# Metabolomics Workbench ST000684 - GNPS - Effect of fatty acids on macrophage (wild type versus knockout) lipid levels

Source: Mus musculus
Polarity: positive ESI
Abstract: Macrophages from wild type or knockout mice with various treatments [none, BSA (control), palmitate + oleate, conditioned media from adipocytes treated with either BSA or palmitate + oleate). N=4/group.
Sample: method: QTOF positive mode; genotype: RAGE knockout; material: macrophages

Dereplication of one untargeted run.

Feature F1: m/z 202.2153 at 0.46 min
**++++ (over 50%)** 142.1586 [C9H20N+ (C3H8O lost)] 202.2163 [C12H28NO+ (precursor)]
**++ (4 to 15%)** 58.0673 100.1123 [C6H14N+] 184.2073
**+ (up to 4%)** 86.0981 146.1542 167.1064 185.1175
Call: Likely formula C12H27NO ([M+H]+, ion C12H28NO+). (p = 0.96).
Possible structures for C12H27NO [M+H]+ (probability): 4-(dibutylamino)butan-2-ol, CCCCN(CCCC)CCC(C)O (in silico): 0.16; none of these: 0.84

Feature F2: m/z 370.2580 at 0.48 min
**++++ (over 50%)** 317.2111 [C20H29O3+ (2 H2O + NH3 lost)] 335.2234 370.2588 [C20H36NO5+ (precursor)]
**+++ (15 to 50%)** 233.1553 299.2003 [C20H27O2+ (H9NO3 lost)]
**++ (4 to 15%)** 88.1137 119.0852 [C9H11+] 123.0794 [C8H11O+] 131.0846 [C10H11+] 173.1298 187.1124 [C13H15O+] 187.1461 189.1263 [C13H17O+] 215.1411 257.1885 [C18H25O+] 271.2046 [C19H27O+ (CH9NO4 lost)] 275.2042 281.1894 [C20H25O+ (H11NO4 lost)] 289.2132 335.1584 352.2509 353.2308 [C20H33O5+ (NH3 lost)]
Call: Likely formula C20H32O5 ([M+NH4]+, ion C20H36NO5+). (p = 0.90).
Possible structures for C20H32O5 [M+NH4]+ (probability): Prostaglandin E2, CCCCCC(O)C=CC1C(O)CC(=O)C1CC=CCCCC(=O)O: 0.30; PGI2, CCCCCC(O)C=CC1C(O)CC2OC(=CCCCC(=O)O)CC21: 0.12; CCCCCC=CCC1C(=O)CC(O)C1C=CC(O)CCCC(=O)O: 0.05; CCCCCC1C(O)CC(=O)C1C=CC(O)CC=CCCCC(=O)O: 0.05; Thromboxane A2, CCCCCC(O)C=CC1OC2CC(O2)C1CC=CCCCC(=O)O: 0.04; none of these: 0.44

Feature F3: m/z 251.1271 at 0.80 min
**++++ (over 50%)** 149.0226 [C8H5O3+]
**+++ (15 to 50%)** 177.0537 [C10H9O3+ (C4H10O lost)]
**++ (4 to 15%)** 121.0281 [C7H5O2+] 205.0865 [C12H13O3+ (C2H6O lost)] 251.1292 [C14H19O4+ (precursor)]
**+ (up to 4%)** 93.0333
Call: Likely formula C14H18O4 ([M+H]+, ion C14H19O4+). Likely class: Benzene and substituted derivatives. (p = 0.97).
Possible structures for C14H18O4 [M+H]+ (probability): 2-O-butyl 1-O-ethyl benzene-1,2-dicarboxylate, CCCCOC(=O)c1ccccc1C(=O)OCC: 0.29; none of these: 0.71

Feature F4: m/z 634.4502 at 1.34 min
**++++ (over 50%)** 634.4531 [C33H64NO10+ (precursor)]
**+++ (15 to 50%)** 617.4251 [C33H61O10+ (NH3 lost)]
**++ (4 to 15%)** 184.0726 [C9H12O4+•]
**+ (up to 4%)** 89.0585 133.0852 [C6H13O3+] 165.0898 177.1126 [C8H17O4+] 247.2039 [C17H27O+] 291.2312 [C19H31O2+] 309.1891 [C14H29O7+] 335.2572 [C21H35O3+] 491.2873 [C24H43O10+]
Call: [M+NH4]+ of C33H60O10: Nonoxynol-9, CCCCCCCCCc1ccc(OCCOCCOCCOCCOCCOCCOCCOCCOCCO)cc1, or an isomer much like it. (p = 0.97).
Possible structures for C33H60O10 [M+NH4]+ (probability): Nonoxynol-9, CCCCCCCCCc1ccc(OCCOCCOCCOCCOCCOCCOCCOCCOCCO)cc1: 0.45; CCC(C)CCC(CC)c1ccc(OCCOCCOCCOCCOCCOCCOCCOCCOCCO)cc1: 0.07; CCC(C)CC(C)(CC)c1ccc(OCCOCCOCCOCCOCCOCCOCCOCCOCCO)cc1: 0.06; CCCCCCC(C)(C)c1ccc(OCCOCCOCCOCCOCCOCCOCCOCCOCCO)cc1: 0.04; none of these: 0.38

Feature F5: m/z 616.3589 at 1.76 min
**++++ (over 50%)** 616.3605 [C29H56NNaO9P+ (precursor)]
**+++ (15 to 50%)** 557.2845 [C26H47NaO9P+ (C3H9N lost)]
**++ (4 to 15%)** 433.2881 [C26H42O3P+] 453.3530 [C25H50NaO5+] 581.4118
**+ (up to 4%)** 184.0728 279.1525 313.2750 [C19H37O3+] 325.1547 343.1594 376.1230 390.2766 [C20H41NO4P+] 411.3096 425.3245 441.3179 469.3566 475.3439 556.3303 557.1555 558.3371 598.3470 [C29H54NNaO8P+ (H2O lost)] 614.4388
Call: The ion is C29H56NNaO9P+. (p = 0.91)

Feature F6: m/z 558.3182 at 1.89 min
**++++ (over 50%)** 417.3007 [C26H41O4+] 558.3165 [C28H49NO8P+ (precursor)]
**+ (up to 4%)** 500.3251
Call: The ion is C28H49NO8P+. (p = 0.97)

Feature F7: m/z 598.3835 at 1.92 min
**++++ (over 50%)** 598.3819 [C32H57NO7P+ (precursor)]
**+++ (15 to 50%)** 184.0717 [C9H12O4+•] 511.3573
**++ (4 to 15%)** 413.3141 435.2462 510.3557 580.3677
**+ (up to 4%)** 86.0955 [C5H12N+] 104.1064 [C5H14NO+] 178.0895 282.2790 [C18H36NO+] 286.3108 [C18H40NO+] 300.0948 320.2578 [C20H34NO2+] 332.0872 [C13H19NO7P+] 538.3254 [C29H49NO6P+ (C3H8O lost)] 538.3513 563.4233 580.3107 580.3328 581.4128 581.4634
Call: Fragments are those of a lysophosphatidylcholine. Mass fits LPC 24:5, C32H56NO7P, as [M+H]+.

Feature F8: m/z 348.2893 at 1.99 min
**++++ (over 50%)** 348.2892 [C22H38NO2+ (precursor)]
**+++ (15 to 50%)** 119.0850 [C9H11+]
**++ (4 to 15%)** 91.0549 [C7H7+] 313.2691 331.2024
**+ (up to 4%)** 98.9843 113.0585 121.0976 163.1453 175.1449 304.2942 331.0042 331.2778
Call: The ion is C22H38NO2+. (p = 1.00)

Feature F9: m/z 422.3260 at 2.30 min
**++++ (over 50%)** 405.3012 [C25H41O4+ (NH3 lost)] 422.3275 [C25H44NO4+ (precursor)]
**+++ (15 to 50%)** 295.2410 [C22H31+] 313.2534 [C22H33O+] 387.2902 [C25H39O3+ (H2O + NH3 lost)]
**++ (4 to 15%)** 119.0840 121.1009 [C9H13+] 131.0853 [C10H11+] 133.1017 [C10H13+] 145.1002 [C11H13+] 147.1167 [C11H15+] 159.1162 [C12H15+] 161.1305 173.1332 [C13H17+] 175.1474 [C13H19+] 185.1310 [C14H17+] 187.1479 [C14H19+] 189.1640 [C14H21+] 201.1631 [C15H21+] 213.1645 [C16H21+] 215.1802 [C16H23+] 331.2603
Call: The ion is C25H44NO4+. (p = 1.00)

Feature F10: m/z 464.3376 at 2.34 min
**++++ (over 50%)** 303.2316 [C20H31O2+]
**+++ (15 to 50%)** 321.2413 [C20H33O3+] 464.3317 [C27H46NO5+ (precursor)]
**++ (4 to 15%)** 95.0858 [C7H11+] 320.2576 [C20H34NO2+] 447.3106 [C27H43O5+ (NH3 lost)]
**+ (up to 4%)** 191.1050 207.2095 257.2266
Call: The ion is C27H46NO5+. (p = 0.99).
Possible structures for C27H42O5 [M+NH4]+ (probability): CC(C)CCCC(C)C1CCC2C(=CC(=O)OC3(C)CCC(O)CC3=O)C(=O)CCC21C: 0.18; none of these: 0.82

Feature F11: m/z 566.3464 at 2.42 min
**++++ (over 50%)** 425.3248 [C25H45O5+]
**+++ (15 to 50%)** 184.0725 [C5H15NO4P+]
**++ (4 to 15%)** 548.3430
**+ (up to 4%)** 341.3073 436.2981
Call: The ion is C27H53NO9P+. Likely class: Glycerophospholipids. (p = 0.98)

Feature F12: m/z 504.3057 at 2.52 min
**++++ (over 50%)** 504.3045 [C23H48NNaO7P+ (precursor)]
**+++ (15 to 50%)** 461.2632 [C21H43NaO7P+ (C2H5N lost)]
**++ (4 to 15%)** 341.3040 [C21H41O3+] 443.2546 [C21H41NaO6P+ (C2H7NO lost)]
**+ (up to 4%)** 195.0005 381.2961 [C21H42NaO4+] 403.2170 469.3511 469.3756 486.3001
Call: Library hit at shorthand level: LPE 18:0 | C23H48NO7P | [M+Na]+.

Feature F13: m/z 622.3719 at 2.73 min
**++++ (over 50%)** 481.3522 [C28H49O6+]
**+++ (15 to 50%)** 184.0726 [C5H15NO4P+]
**+ (up to 4%)** 327.0801 341.3091 395.3166
Call: The ion is C30H57NO10P+. (p = 0.99)

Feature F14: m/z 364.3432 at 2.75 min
**++++ (over 50%)** 347.3148 [C20H43O4+ (NH3 lost)]
**+++ (15 to 50%)** 151.0961 [C6H15O4+]
**++ (4 to 15%)** 86.0726 89.0609 133.0820 347.2561
**+ (up to 4%)** 57.0716 71.0866 81.0688 88.1103 107.0727 133.0976 175.1516 252.0558 281.1085 281.1599 290.2697 304.2851 311.2664 329.2691 347.2115
Call: Likely formula C20H42O4 ([M+NH4]+, ion C20H46NO4+). Likely class: Organooxygen compounds. (p = 0.90).
Possible structures for C20H42O4 [M+NH4]+ (probability): 2-[2-(2-tetradecoxyethoxy)ethoxy]ethanol, CCCCCCCCCCCCCCOCCOCCOCCO: 0.51; none of these: 0.49

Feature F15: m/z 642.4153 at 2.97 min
**++++ (over 50%)** 642.4138 [C34H61NO8P+ (precursor)]
**++ (4 to 15%)** 279.1580 [C16H23O4+] 364.2625 [C18H39NO4P+] 501.3948 [C32H53O4+] 624.4006 [C34H59NO7P+ (H2O lost)]
**+ (up to 4%)** 145.0964 147.0801 [C10H11O+] 163.1104 187.1107 [C13H15O+] 205.1211 [C13H17O2+] 253.1482 266.2819 279.2727 313.1514 347.3153 [C20H43O4+] 359.1292 363.2805 390.2816 413.3221 [C31H41+] 582.2675 625.2471 625.4059
Call: phosphatidylethanolamine; PE 29:4; C34H60NO8P; [M+H]+. Sum composition; the individual chains are not resolved.

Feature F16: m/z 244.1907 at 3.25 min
**++++ (over 50%)** 226.1792 [C13H24NO2+ (H2O lost)] 244.1904 [C13H26NO3+ (precursor)]
**+++ (15 to 50%)** 163.1481 [C12H19+ (CH7NO3 lost)] 181.1595 [C12H21O+ (CH5NO2 lost)] 208.1687 [C13H22NO+ (2 H2O lost)] 227.1632 [C13H23O3+ (NH3 lost)]
**++ (4 to 15%)** 55.0569 69.0722 81.0713 82.9975 83.0858 [C6H11+] 93.0684 95.0844 [C7H11+] 97.1022 111.0797 [C7H11O+] 121.1013 [C9H13+] 131.0894 143.0543 180.1736 [C12H22N+ (CH2O2 + H2O lost)] 186.0087 198.1862 [C12H24NO+ (CH2O2 lost)] 209.1478
Call: The ion is C13H26NO3+. (p = 1.00).
Possible structures for C13H25NO3 [M+H]+ (probability): 13-amino-13-oxotridecanoic acid, NC(=O)CCCCCCCCCCCC(=O)O (in silico): 0.11; none of these: 0.89

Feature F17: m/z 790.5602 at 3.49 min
**++++ (over 50%)** 790.5576 [C42H81NO10P+ (precursor)]
**++ (4 to 15%)** 184.0720 605.5499 [C39H73O4+] 772.5466 [C42H79NO9P+ (H2O lost)]
**+ (up to 4%)** 650.4395 [C33H65NO9P+] 690.4688 [C36H69NO9P+] 754.5331 [C42H77NO8P+ (2 H2O lost)] 788.0229
Call: phosphatidylserine; PS 36:1; C42H80NO10P; [M+H]+.

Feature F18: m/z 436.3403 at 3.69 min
**++++ (over 50%)** 391.2847 [C24H39O4+ (C2H7N lost)] 436.3418 [C26H46NO4+ (precursor)]
**+++ (15 to 50%)** 149.0224 [C8H5O3+] 419.3737
**++ (4 to 15%)** 167.0339 [C8H7O4+] 279.1597 [C16H23O4+]
**+ (up to 4%)** 71.0885 113.1317 [C8H17+] 184.0733 217.0536 261.0417 261.1473 377.1224 395.1058 401.3378 418.3681 419.3059
Call: Likely formula C26H42O4 ([M+NH4]+, ion C26H46NO4+). (p = 0.92)

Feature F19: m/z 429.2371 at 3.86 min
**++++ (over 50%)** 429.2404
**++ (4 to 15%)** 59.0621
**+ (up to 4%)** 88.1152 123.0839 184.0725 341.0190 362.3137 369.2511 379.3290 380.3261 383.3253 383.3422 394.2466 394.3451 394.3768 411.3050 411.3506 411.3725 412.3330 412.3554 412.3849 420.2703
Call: No annotation.

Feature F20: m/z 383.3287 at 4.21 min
**++++ (over 50%)** 383.3300 [C27H43O+ (precursor)]
**+++ (15 to 50%)** 365.3214 [C27H41+ (H2O lost)]
**++ (4 to 15%)** 301.1413
**+ (up to 4%)** 131.0857 143.0824 145.1012 [C11H13+] 155.0872 157.1018 [C12H13+] 159.1182 169.1023 171.1171 [C13H15+] 183.1158 [C14H15+] 185.1314 [C14H17+] 197.1332 [C15H17+] 199.1465 211.1482 [C16H19+] 213.1624 [C16H21+] 225.1642 [C17H21+] 229.1546 239.1814 253.1961 [C19H25+] 323.2752
Call: The ion is C27H43O+. (p = 1.00).
Possible structures (probability): CC(C)CCCC(C)C1CC=C2C3=C(CCC21C)C1(C)CCC(O)CC1=CC3 as [M+H]+: 0.14; Cholesta-5,7-diene-1,3-diol, CC(C)CCCC(C)C1CCC2C3=CC=C4CC(O)CC(O)C4(C)C3CCC21C as [M+H-H2O]+: 0.04; 7alpha,12alpha-dihydroxy-5beta-cholestan-3-one, CC(C)CCCC(C)C1CCC2C3C(O)CC4CC(=O)CCC4(C)C3CC(O)C12C as [M+H-2H2O]+: 0.03; none of these: 0.79

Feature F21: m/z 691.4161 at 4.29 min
**++++ (over 50%)** 413.2650 [C24H38NaO4+]
**+++ (15 to 50%)** 301.1398 [C16H22NaO4+] 691.4150 [C40H60NaO8+ (precursor)]
Call: The ion is C40H60NaO8+. (p = 0.92)

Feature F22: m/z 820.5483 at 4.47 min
**++++ (over 50%)** 820.5462 [C44H80NNaO9P+ (precursor)]
**+++ (15 to 50%)** 761.4672 [C41H71NaO9P+ (C3H9N lost)]
**++ (4 to 15%)** 637.4781
**+ (up to 4%)** 184.0712 430.2413 679.4738 762.5028 777.4825 802.5290 802.6075
Call: Likely formula C44H80NO9P ([M+Na]+, ion C44H80NNaO9P+). (p = 0.91)

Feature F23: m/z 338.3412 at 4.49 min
**++++ (over 50%)** 338.3420 [C22H44NO+ (precursor)]
**+++ (15 to 50%)** 321.3161 [C22H41O+ (NH3 lost)]
**++ (4 to 15%)** 303.3052 [C22H39+ (H2O + NH3 lost)]
**+ (up to 4%)** 55.0571 57.0717 59.0630 69.0716 81.0707 [C6H9+] 83.0862 [C6H11+] 95.0857 [C7H11+] 97.1011 [C7H13+] 109.1007 [C8H13+] 111.1178 121.1012 [C9H13+] 135.1155 149.1316 [C11H17+] 163.1480 [C12H19+] 177.1608 212.2003 [C13H26NO+] 226.2152 [C14H28NO+] 240.2355 282.2789 [C18H36NO+ (C4H8 lost)]
Call: The ion is C22H44NO+. (p = 1.00)

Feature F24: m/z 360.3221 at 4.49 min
**++++ (over 50%)** 360.3243 [C22H43NNaO+ (precursor)]
**+++ (15 to 50%)** 163.0745 256.2632 [C16H34NO+]
**++ (4 to 15%)** 239.2368 [C16H31O+] 301.1424 316.2864 343.1537
**+ (up to 4%)** 57.0718 71.0848 77.0382 85.0998 88.1131 95.0887 105.0330 268.3067 325.2140 325.2672 343.0967 343.2461 343.2840 343.3175
Call: Lipid FA 22:1 amide (C22H43NO, [M+Na]+); chains and positions are not fixed. This ion alone may not settle the call. (p = 0.93)

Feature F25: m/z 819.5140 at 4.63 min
**++++ (over 50%)** 819.5214 [C46H76O10P+ (precursor)]
**+++ (15 to 50%)** 337.2718 [C21H37O3+] 385.2727
**++ (4 to 15%)** 760.4756 801.4982
**+ (up to 4%)** 184.0707 359.2531 361.2730 [C23H37O3+] 363.2897 [C23H39O3+] 387.2898 429.2366 636.4632 636.5124 647.4917 647.5197 761.5628 783.5209 801.5569
Call: Ion formula probably C46H76O10P+.
